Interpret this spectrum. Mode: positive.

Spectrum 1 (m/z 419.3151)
mz: 149.0234, int: 100 C8H5O3+
mz: 71.0857, int: 54 C5H11+
mz: 85.1013, int: 29 C6H13+
mz: 57.0702, int: 28 C4H9+
mz: 127.1482, int: 13
mz: 275.1642, int: 11
mz: 121.0288, int: 7 C7H5O2+
mz: 419.3159, int: 6 C26H43O4+ (precursor)
mz: 293.1766, int: 3
[M+H]+ of Diisononyl phthalate (C26H42O4); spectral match. CC(C)CCCCCCOC(=O)c1ccccc1C(=O)OCCCCCCC(C)C Isomers are not excluded. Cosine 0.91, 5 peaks. Retention time: 18.4 min.

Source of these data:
Run details: run type: blank
Data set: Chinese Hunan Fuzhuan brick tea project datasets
